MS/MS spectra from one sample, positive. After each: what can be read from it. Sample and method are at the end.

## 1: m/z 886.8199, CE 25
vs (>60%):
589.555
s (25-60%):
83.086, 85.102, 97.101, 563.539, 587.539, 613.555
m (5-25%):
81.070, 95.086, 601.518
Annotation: Best ion formula, uncertain: C57H108NO5+. RT = 1023 s.
Peak formulas, by exact mass: 613.555 C41H73O3+; 601.518 C39H69O4+; 589.555 C39H73O3+; 587.539 C39H71O3+; 563.539 C37H71O3+; 97.101 C7H13+; 95.086 C7H11+; 85.102 C6H13+; 83.086 C6H11+; 81.070 C6H9+

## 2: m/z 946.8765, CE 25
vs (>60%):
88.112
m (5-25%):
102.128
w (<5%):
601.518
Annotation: Composition C60H116NO6+; not identified further. Class: Glycerolipids. Estimated probability 0.92. RT = 1023 s

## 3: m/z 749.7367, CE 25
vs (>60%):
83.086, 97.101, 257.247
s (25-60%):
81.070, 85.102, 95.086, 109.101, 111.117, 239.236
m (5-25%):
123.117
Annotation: Best ion formula, uncertain: C49H97O4+. Estimated probability 0.61. RT = 1023 s.
Peak formulas, by exact mass: 257.247 C16H33O2+; 239.236 C16H31O+; 123.117 C9H15+; 111.117 C8H15+; 109.101 C8H13+; 97.101 C7H13+; 95.086 C7H11+; 85.102 C6H13+; 83.086 C6H11+; 81.070 C6H9+

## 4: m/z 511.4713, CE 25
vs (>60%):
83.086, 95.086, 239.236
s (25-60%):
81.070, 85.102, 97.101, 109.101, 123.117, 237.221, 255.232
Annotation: Composition C32H63O4+; not identified further. Estimated probability 0.99. RT = 1024 s.
Peak formulas, by exact mass: 255.232 C16H31O2+; 237.221 C16H29O+; 123.117 C9H15+; 109.101 C8H13+; 97.101 C7H13+; 95.086 C7H11+; 85.102 C6H13+; 83.086 C6H11+; 81.070 C6H9+

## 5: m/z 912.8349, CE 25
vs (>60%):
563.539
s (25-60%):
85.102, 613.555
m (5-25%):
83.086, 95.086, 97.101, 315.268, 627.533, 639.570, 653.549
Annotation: Likely formula C59H106O5 ([M+NH4]+, ion C59H110NO5+). Estimated probability 0.98. RT = 1027 s.
Peak formulas, by exact mass: 639.570 C43H75O3+; 627.533 C41H71O4+; 613.555 C41H73O3+; 563.539 C37H71O3+; 315.268 C22H35O+; 97.101 C7H13+; 95.086 C7H11+; 85.102 C6H13+; 83.086 C6H11+

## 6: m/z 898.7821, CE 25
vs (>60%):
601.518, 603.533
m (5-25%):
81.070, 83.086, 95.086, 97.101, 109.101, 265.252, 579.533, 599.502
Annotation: Likely formula C57H100O6 ([M+NH4]+, ion C57H104NO6+). Class: Glycerolipids. Estimated probability 0.95. RT = 1029 s.
Peak formulas, by exact mass: 603.533 C39H71O4+; 601.518 C39H69O4+; 599.502 C39H67O4+; 579.533 C37H71O4+; 265.252 C18H33O+; 109.101 C8H13+; 97.101 C7H13+; 95.086 C7H11+; 83.086 C6H11+; 81.070 C6H9+

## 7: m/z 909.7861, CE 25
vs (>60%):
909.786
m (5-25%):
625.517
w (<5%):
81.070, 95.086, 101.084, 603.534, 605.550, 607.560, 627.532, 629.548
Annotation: Likely formula C57H106O6 ([M+Na]+, ion C57H106NaO6+). Class: Glycerolipids. Estimated probability 0.90. RT = 1031 s.
Peak formulas, by exact mass: 909.786 C57H106NaO6+ precursor; 629.548 C39H74NaO4+; 627.532 C39H72NaO4+; 625.517 C39H70NaO4+; 95.086 C7H11+; 81.070 C6H9+

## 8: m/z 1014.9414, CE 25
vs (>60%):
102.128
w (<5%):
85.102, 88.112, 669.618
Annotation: Composition C65H124NO6+; not identified further. Class: Glycerolipids. Estimated probability 0.91. RT = 1032 s.
Peak formulas, by exact mass: 85.102 C6H13+

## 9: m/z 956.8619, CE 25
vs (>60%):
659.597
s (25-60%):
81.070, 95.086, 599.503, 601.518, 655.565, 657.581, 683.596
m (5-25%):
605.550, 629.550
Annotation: Composition C61H114NO6+; not identified further. Class: Glycerolipids. Estimated probability 1.00. RT = 1033 s.
Peak formulas, by exact mass: 683.596 C45H79O4+; 659.597 C43H79O4+; 657.581 C43H77O4+; 655.565 C43H75O4+; 629.550 C41H73O4+; 605.550 C39H73O4+; 601.518 C39H69O4+; 599.503 C39H67O4+; 95.086 C7H11+; 81.070 C6H9+

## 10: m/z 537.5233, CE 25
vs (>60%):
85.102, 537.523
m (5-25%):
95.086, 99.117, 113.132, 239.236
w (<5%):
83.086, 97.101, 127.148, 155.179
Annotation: The ion is best explained as C35H69O3+. RT = 1035 s.
Peak formulas, by exact mass: 537.523 C35H69O3+ precursor; 155.179 C11H23+; 127.148 C9H19+; 113.132 C8H17+; 99.117 C7H15+; 97.101 C7H13+; 95.086 C7H11+; 85.102 C6H13+; 83.086 C6H11+

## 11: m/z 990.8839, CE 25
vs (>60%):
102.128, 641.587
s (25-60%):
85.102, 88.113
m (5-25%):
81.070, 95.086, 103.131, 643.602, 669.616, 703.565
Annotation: Composition C65H116NO5+; not identified further. This ion alone may not settle the call. Estimated probability 0.92. RT = 1036 s.
Peak formulas, by exact mass: 669.616 C45H81O3+; 643.602 C43H79O3+; 641.587 C43H77O3+; 102.128 C6H16N+; 95.086 C7H11+; 88.113 C5H14N+; 85.102 C6H13+; 81.070 C6H9+

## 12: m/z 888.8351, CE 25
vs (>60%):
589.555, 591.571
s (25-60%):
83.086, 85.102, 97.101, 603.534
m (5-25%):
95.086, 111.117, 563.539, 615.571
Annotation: Best ion formula, uncertain: C57H110NO5+. RT = 1036 s.
Peak formulas, by exact mass: 615.571 C41H75O3+; 603.534 C39H71O4+; 591.571 C39H75O3+; 589.555 C39H73O3+; 563.539 C37H71O3+; 111.117 C8H15+; 97.101 C7H13+; 95.086 C7H11+; 85.102 C6H13+; 83.086 C6H11+

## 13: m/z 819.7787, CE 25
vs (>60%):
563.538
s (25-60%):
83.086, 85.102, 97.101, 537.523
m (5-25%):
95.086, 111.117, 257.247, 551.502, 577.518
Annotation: Likely formula C53H102O5 ([M+H]+, ion C53H103O5+). Class: Glycerolipids. Estimated probability 0.99. RT = 1037 s.
Peak formulas, by exact mass: 577.518 C37H69O4+; 563.538 C37H71O3+; 551.502 C35H67O4+; 537.523 C35H69O3+; 111.117 C8H15+; 97.101 C7H13+; 95.086 C7H11+; 85.102 C6H13+; 83.086 C6H11+

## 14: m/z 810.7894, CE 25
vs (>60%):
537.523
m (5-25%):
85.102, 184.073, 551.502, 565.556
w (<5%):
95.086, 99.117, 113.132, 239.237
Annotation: Best ion formula, uncertain: C51H104NO5+. RT = 1038 s.
Peak formulas, by exact mass: 565.556 C37H73O3+; 537.523 C35H69O3+; 85.102 C6H13+

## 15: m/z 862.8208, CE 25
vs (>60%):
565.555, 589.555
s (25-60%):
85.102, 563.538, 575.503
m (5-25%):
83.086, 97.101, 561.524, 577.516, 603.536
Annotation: Best ion formula, uncertain: C55H108NO5+. RT = 1039 s.
Peak formulas, by exact mass: 589.555 C39H73O3+; 565.555 C37H73O3+; 563.538 C37H71O3+; 561.524 C37H69O3+; 97.101 C7H13+; 85.102 C6H13+; 83.086 C6H11+

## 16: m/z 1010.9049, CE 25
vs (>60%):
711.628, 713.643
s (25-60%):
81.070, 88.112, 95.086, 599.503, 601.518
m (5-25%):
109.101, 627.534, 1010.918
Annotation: Composition C65H120NO6+; not identified further. Class: Glycerolipids. Estimated probability 0.92. RT = 1044 s.
Peak formulas, by exact mass: 1010.918 C65H120NO6+ precursor; 713.643 C47H85O4+; 711.628 C47H83O4+; 627.534 C41H71O4+; 601.518 C39H69O4+; 599.503 C39H67O4+; 109.101 C8H13+; 95.086 C7H11+; 81.070 C6H9+

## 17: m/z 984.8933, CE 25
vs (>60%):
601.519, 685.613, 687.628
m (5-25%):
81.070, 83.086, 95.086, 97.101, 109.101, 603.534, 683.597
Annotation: Composition C63H118NO6+; not identified further. Estimated probability 1.00. RT = 1045 s.
Peak formulas, by exact mass: 687.628 C45H83O4+; 685.613 C45H81O4+; 683.597 C45H79O4+; 603.534 C39H71O4+; 601.519 C39H69O4+; 109.101 C8H13+; 97.101 C7H13+; 95.086 C7H11+; 83.086 C6H11+; 81.070 C6H9+

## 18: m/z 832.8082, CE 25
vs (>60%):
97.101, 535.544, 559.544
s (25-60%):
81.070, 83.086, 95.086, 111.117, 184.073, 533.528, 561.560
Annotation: Formula only (level 4): C54H102O4, [M+NH4]+. RT = 1047 s.
Peak formulas, by exact mass: 561.560 C38H73O2+; 559.544 C38H71O2+; 535.544 C36H71O2+; 533.528 C36H69O2+; 184.073 C9H12O4+•; 111.117 C8H15+; 97.101 C7H13+; 95.086 C7H11+; 83.086 C6H11+; 81.070 C6H9+

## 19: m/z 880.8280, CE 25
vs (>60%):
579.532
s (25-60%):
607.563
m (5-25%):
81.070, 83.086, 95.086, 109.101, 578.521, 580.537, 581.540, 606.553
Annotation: Level 4: C55H110NO6+. RT = 1047 s.
Peak formulas, by exact mass: 109.101 C8H13+; 95.086 C7H11+; 83.086 C6H11+; 81.070 C6H9+

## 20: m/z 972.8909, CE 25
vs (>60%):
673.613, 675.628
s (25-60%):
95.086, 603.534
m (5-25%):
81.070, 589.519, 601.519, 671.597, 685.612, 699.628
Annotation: Composition C62H118NO6+; not identified further. Class: Glycerolipids. Estimated probability 0.99. RT = 1049 s.
Peak formulas, by exact mass: 699.628 C46H83O4+; 685.612 C45H81O4+; 675.628 C44H83O4+; 673.613 C44H81O4+; 671.597 C44H79O4+; 603.534 C39H71O4+; 601.519 C39H69O4+; 589.519 C38H69O4+; 95.086 C7H11+; 81.070 C6H9+

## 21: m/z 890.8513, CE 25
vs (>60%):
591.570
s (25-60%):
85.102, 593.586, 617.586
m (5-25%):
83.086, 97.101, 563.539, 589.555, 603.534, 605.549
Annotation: Best ion formula, uncertain: C57H112NO5+. RT = 1051 s.
Peak formulas, by exact mass: 617.586 C41H77O3+; 605.549 C39H73O4+; 593.586 C39H77O3+; 591.570 C39H75O3+; 589.555 C39H73O3+; 563.539 C37H71O3+; 97.101 C7H13+; 85.102 C6H13+; 83.086 C6H11+

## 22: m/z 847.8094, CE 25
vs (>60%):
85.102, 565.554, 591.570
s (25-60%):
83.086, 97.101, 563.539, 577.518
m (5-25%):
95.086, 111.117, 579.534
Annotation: Best ion formula, uncertain: C55H107O5+. RT = 1051 s.
Peak formulas, by exact mass: 591.570 C39H75O3+; 579.534 C37H71O4+; 577.518 C37H69O4+; 565.554 C37H73O3+; 563.539 C37H71O3+; 111.117 C8H15+; 97.101 C7H13+; 95.086 C7H11+; 85.102 C6H13+; 83.086 C6H11+

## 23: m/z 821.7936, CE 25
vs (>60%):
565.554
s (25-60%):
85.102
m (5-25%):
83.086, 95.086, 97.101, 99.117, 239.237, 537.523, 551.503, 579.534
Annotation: Best ion formula, uncertain: C53H105O5+. RT = 1052 s.
Peak formulas, by exact mass: 579.534 C37H71O4+; 565.554 C37H73O3+; 551.503 C35H67O4+; 537.523 C35H69O3+; 239.237 C16H31O+; 99.117 C7H15+; 97.101 C7H13+; 95.086 C7H11+; 85.102 C6H13+; 83.086 C6H11+

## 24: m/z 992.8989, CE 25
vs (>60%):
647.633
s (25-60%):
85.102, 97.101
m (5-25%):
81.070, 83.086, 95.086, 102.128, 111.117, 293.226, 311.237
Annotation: Composition C65H118NO5+; not identified further. This ion alone may not settle the call. Estimated probability 0.90. RT = 1053 s.
Peak formulas, by exact mass: 647.633 C43H83O3+; 311.237 C22H31O+; 293.226 C22H29+; 111.117 C8H15+; 102.128 C6H16N+; 97.101 C7H13+; 95.086 C7H11+; 85.102 C6H13+; 83.086 C6H11+; 81.070 C6H9+

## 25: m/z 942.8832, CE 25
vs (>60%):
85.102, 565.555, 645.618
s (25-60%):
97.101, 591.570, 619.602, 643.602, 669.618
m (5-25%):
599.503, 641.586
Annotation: Composition C61H116NO5+; not identified further. This ion alone may not settle the call. Estimated probability 0.91. RT = 1054 s.
Peak formulas, by exact mass: 669.618 C45H81O3+; 645.618 C43H81O3+; 643.602 C43H79O3+; 641.586 C43H77O3+; 619.602 C41H79O3+; 591.570 C39H75O3+; 565.555 C37H73O3+; 97.101 C7H13+; 85.102 C6H13+

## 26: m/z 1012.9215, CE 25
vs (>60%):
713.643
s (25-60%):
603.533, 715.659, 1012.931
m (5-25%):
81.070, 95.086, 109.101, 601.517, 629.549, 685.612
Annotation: Lipid: TG 62:4 (C65H118O6, [M+NH4]+). RT = 1054 s.
Peak formulas, by exact mass: 1012.931 C65H122NO6+ precursor; 715.659 C47H87O4+; 713.643 C47H85O4+; 685.612 C45H81O4+; 629.549 C41H73O4+; 603.533 C39H71O4+; 601.517 C39H69O4+; 109.101 C8H13+; 95.086 C7H11+; 81.070 C6H9+

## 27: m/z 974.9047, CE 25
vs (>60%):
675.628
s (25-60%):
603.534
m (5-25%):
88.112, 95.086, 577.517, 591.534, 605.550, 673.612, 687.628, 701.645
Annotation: Composition C62H120NO6+; not identified further. Estimated probability 0.99. RT = 1061 s.
Peak formulas, by exact mass: 701.645 C46H85O4+; 687.628 C45H83O4+; 675.628 C44H83O4+; 673.612 C44H81O4+; 605.550 C39H73O4+; 603.534 C39H71O4+; 591.534 C38H71O4+; 577.517 C37H69O4+; 95.086 C7H11+

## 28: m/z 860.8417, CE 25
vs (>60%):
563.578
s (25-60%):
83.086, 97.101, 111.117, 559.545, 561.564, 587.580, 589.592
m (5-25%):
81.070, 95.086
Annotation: Best ion formula, uncertain: C56H110NO4+. Estimated probability 0.51. RT = 1062 s.
Peak formulas, by exact mass: 589.592 C40H77O2+; 563.578 C38H75O2+; 561.564 C38H73O2+; 559.545 C38H71O2+; 111.117 C8H15+; 97.101 C7H13+; 95.086 C7H11+; 83.086 C6H11+; 81.070 C6H9+

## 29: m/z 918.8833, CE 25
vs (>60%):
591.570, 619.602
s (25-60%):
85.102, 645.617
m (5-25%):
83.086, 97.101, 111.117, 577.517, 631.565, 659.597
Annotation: Likely formula C59H112O5 ([M+NH4]+, ion C59H116NO5+). Estimated probability 0.91. RT = 1062 s.
Peak formulas, by exact mass: 645.617 C43H81O3+; 619.602 C41H79O3+; 591.570 C39H75O3+; 577.517 C37H69O4+; 111.117 C8H15+; 97.101 C7H13+; 85.102 C6H13+; 83.086 C6H11+

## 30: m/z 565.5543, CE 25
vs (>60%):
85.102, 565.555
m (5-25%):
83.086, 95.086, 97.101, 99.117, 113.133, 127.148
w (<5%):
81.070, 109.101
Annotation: The ion is best explained as C37H73O3+. RT = 1063 s.
Peak formulas, by exact mass: 565.555 C37H73O3+ precursor; 127.148 C9H19+; 113.133 C8H17+; 109.101 C8H13+; 99.117 C7H15+; 97.101 C7H13+; 95.086 C7H11+; 85.102 C6H13+; 83.086 C6H11+; 81.070 C6H9+

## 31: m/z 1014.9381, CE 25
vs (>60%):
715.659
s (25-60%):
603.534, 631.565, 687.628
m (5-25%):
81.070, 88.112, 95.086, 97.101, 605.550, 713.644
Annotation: Composition C65H124NO6+; not identified further. Class: Glycerolipids. Estimated probability 1.00. RT = 1065 s.
Peak formulas, by exact mass: 715.659 C47H87O4+; 713.644 C47H85O4+; 687.628 C45H83O4+; 631.565 C41H75O4+; 605.550 C39H73O4+; 603.534 C39H71O4+; 97.101 C7H13+; 95.086 C7H11+; 81.070 C6H9+

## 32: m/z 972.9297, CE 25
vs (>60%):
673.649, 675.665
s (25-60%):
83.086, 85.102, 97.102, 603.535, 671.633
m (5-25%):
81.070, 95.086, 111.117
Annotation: Composition C63H122NO5+; not identified further. This ion alone may not settle the call. Estimated probability 0.92. RT = 1074 s.
Peak formulas, by exact mass: 675.665 C45H87O3+; 673.649 C45H85O3+; 671.633 C45H83O3+; 603.535 C39H71O4+; 111.117 C8H15+; 97.102 C7H13+; 95.086 C7H11+; 85.102 C6H13+; 83.086 C6H11+; 81.070 C6H9+

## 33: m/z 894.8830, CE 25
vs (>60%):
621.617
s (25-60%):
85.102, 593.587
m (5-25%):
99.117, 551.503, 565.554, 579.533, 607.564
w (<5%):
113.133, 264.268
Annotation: Best ion formula, uncertain: C57H116NO5+. RT = 1075 s.
Peak formulas, by exact mass: 621.617 C41H81O3+; 593.587 C39H77O3+; 565.554 C37H73O3+; 264.268 C18H34N+; 113.133 C8H17+; 99.117 C7H15+; 85.102 C6H13+

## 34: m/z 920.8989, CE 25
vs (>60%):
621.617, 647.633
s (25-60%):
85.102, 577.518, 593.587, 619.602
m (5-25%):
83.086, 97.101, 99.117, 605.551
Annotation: Composition C59H118NO5+; not identified further. Estimated probability 0.91. RT = 1076 s.
Peak formulas, by exact mass: 647.633 C43H83O3+; 621.617 C41H81O3+; 619.602 C41H79O3+; 593.587 C39H77O3+; 99.117 C7H15+; 97.101 C7H13+; 85.102 C6H13+; 83.086 C6H11+

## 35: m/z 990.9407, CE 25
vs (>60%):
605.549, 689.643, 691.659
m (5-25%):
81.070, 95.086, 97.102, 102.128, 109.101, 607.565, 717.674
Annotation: Composition C63H124NO6+; not identified further. Class: Glycerolipids. Estimated probability 1.00. RT = 1078 s.
Peak formulas, by exact mass: 717.674 C47H89O4+; 691.659 C45H87O4+; 689.643 C45H85O4+; 607.565 C39H75O4+; 605.549 C39H73O4+; 109.101 C8H13+; 97.102 C7H13+; 95.086 C7H11+; 81.070 C6H9+

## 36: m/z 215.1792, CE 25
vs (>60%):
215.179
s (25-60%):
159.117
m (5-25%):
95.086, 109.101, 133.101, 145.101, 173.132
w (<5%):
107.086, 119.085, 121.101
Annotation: Composition C16H23+; not identified further. Estimated probability 1.00. RT = 1078 s.
Peak formulas, by exact mass: 215.179 C16H23+ precursor; 173.132 C13H17+ (loss of C3H6); 159.117 C12H15+ (loss of C4H8); 145.101 C11H13+ (loss of C5H10); 133.101 C10H13+ (loss of C6H10); 121.101 C9H13+ (loss of C7H10); 119.085 C9H11+ (loss of C7H12); 109.101 C8H13+; 107.086 C8H11+; 95.086 C7H11+

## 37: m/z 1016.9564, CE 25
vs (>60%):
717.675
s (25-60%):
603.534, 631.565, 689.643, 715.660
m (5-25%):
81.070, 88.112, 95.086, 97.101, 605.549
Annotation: Composition C65H126NO6+; not identified further. Class: Glycerolipids. Estimated probability 0.99. RT = 1079 s.
Peak formulas, by exact mass: 717.675 C47H89O4+; 715.660 C47H87O4+; 689.643 C45H85O4+; 631.565 C41H75O4+; 605.549 C39H73O4+; 603.534 C39H71O4+; 97.101 C7H13+; 95.086 C7H11+; 81.070 C6H9+

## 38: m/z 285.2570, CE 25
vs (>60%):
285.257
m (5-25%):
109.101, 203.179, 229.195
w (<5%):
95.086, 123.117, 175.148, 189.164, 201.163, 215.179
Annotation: Composition C21H33+; not identified further. Class: Steroids and steroid derivatives. Estimated probability 1.00. RT = 1083 s.
Structure candidates, most likely first: pregnanediol, CC(O)C1CCC2C3CCC4CC(O)CCC4(C)C3CCC12C as [M+H-2H2O]+ 0.43; 5alpha-pregnene-3beta-ol, C=CC1CCC2C3CCC4CC(O)CCC4(C)C3CCC12C as [M+H-H2O]+ 0.04; something else 0.53
Peak formulas, by exact mass: 285.257 C21H33+ precursor; 229.195 C17H25+ (loss of C4H8); 215.179 C16H23+ (loss of C5H10); 203.179 C15H23+ (loss of C6H10); 189.164 C14H21+ (loss of C7H12); 175.148 C13H19+; 123.117 C9H15+; 109.101 C8H13+; 95.086 C7H11+

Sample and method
Species: Mus musculus
MS platform: Thermo Q Exactive Plus Orbitrap
Treatment: 24 h fasting then N-acetylcysteine
Time: 3 h NAC
Genotype: wild type
Material: liver
Method: positive mode, reversed phase C18
Sample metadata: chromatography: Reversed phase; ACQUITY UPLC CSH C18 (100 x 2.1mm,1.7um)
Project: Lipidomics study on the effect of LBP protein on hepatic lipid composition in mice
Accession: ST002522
